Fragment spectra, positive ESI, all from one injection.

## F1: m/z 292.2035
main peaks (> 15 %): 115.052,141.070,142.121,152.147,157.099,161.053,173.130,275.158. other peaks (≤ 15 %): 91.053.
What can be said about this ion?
Composition C21H26N+; not identified further. Estimated probability 0.97. It comes off at 275 s.
Peak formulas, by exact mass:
  m/z 91.053 C7H7+
  m/z 115.052 C9H7+ loss of C12H19N
  m/z 141.070 C11H9+ loss of C10H17N
  m/z 157.099 C12H13+ loss of C9H13N
  m/z 173.130 C13H17+ loss of C8H9N

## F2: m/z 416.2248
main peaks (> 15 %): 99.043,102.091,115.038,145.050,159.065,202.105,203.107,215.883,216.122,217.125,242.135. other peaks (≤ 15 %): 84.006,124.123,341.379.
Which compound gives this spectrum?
C20H34NO8+; most likely C20H33NO8 as [M+H]+. No structure assigned. Estimated probability 0.93. It comes off at 190 s.
Ranked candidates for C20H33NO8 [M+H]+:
  COC(=O)CCC(=O)OCCN1C(C)(C)CC(OC(=O)CCC(=O)O)CC1(C)C (in silico) (0.17)
  other (0.83)
Peak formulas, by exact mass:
  m/z 84.006 C3H2NO2+
  m/z 99.043 C5H7O2+
  m/z 102.091 C5H12NO+
  m/z 115.038 C5H7O3+
  m/z 145.050 C6H9O4+
  m/z 159.065 C7H11O4+
  m/z 202.105 C9H16NO4+
  m/z 216.122 C10H18NO4+

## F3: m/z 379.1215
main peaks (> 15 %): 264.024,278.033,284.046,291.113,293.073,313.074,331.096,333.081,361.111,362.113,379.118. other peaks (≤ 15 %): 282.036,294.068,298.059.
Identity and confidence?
mefloquine, OC(c1cc(C(F)(F)F)nc2c(C(F)(F)F)cccc12)C1CCCCN1; C17H16F6N2O, [M+H]+. No standard was run. Estimated probability 1.00. It comes off at 234 s.
Ranked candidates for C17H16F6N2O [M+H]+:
  mefloquine, OC(c1cc(C(F)(F)F)nc2c(C(F)(F)F)cccc12)C1CCCCN1 (1.00)
  other (0.00)
Peak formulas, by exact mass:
  m/z 264.024 C11H4F6N+ loss of C6H13NO
  m/z 282.036 C11H6F6NO+ loss of C6H11N
  m/z 284.046 C14H7F5N+ loss of C3H10FNO
  m/z 294.068 C13H10F6N+ loss of C4H7NO
  m/z 333.081 C15H11F6N2+ loss of C2H6O
  m/z 361.111 C17H15F6N2+ loss of H2O

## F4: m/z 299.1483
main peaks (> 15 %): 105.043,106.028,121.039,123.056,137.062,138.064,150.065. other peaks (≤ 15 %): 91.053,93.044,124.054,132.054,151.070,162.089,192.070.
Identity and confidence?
Nialamide, O=C(CCNNC(=O)c1ccncc1)NCc1ccccc1; C16H18N4O2, [M+H]+. No standard was run. Estimated probability 0.98. It comes off at 182 s.
Ranked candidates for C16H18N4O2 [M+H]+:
  Nialamide, O=C(CCNNC(=O)c1ccncc1)NCc1ccccc1 (0.98)
  other (0.02)
Peak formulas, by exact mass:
  m/z 91.053 C7H7+ benzyl/tropylium
  m/z 93.044 C5H5N2+
  m/z 105.043 C6H5N2+ loss of C10H14N2O2
  m/z 106.028 C6H4NO+ loss of C10H15N3O
  m/z 121.039 C6H5N2O+ loss of C10H14N2O
  m/z 123.056 C6H7N2O+ loss of C10H12N2O
  m/z 132.054 C7H6N3+ loss of C9H13NO2
  m/z 150.065 C7H8N3O+ loss of C9H11NO

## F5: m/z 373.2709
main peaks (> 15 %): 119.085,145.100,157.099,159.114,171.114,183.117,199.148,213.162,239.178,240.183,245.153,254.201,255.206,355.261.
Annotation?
Composition C24H37O3+; not identified further. Possibly formed in the source. Estimated probability 1.00. It comes off at 283 s.
Peak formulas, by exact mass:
  m/z 119.085 C9H11+
  m/z 145.100 C11H13+
  m/z 183.117 C14H15+ loss of C10H22O3
  m/z 199.148 C15H19+ loss of C9H18O3
  m/z 213.162 C16H21+ loss of C8H16O3
  m/z 239.178 C18H23+ loss of C6H14O3
  m/z 245.153 C16H21O2+ loss of C8H16O
  m/z 355.261 C24H35O2+ loss of H2O

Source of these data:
MS platform: maXis
Sample: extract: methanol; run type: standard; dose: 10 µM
Project: NIH Pharmacologically Active Library
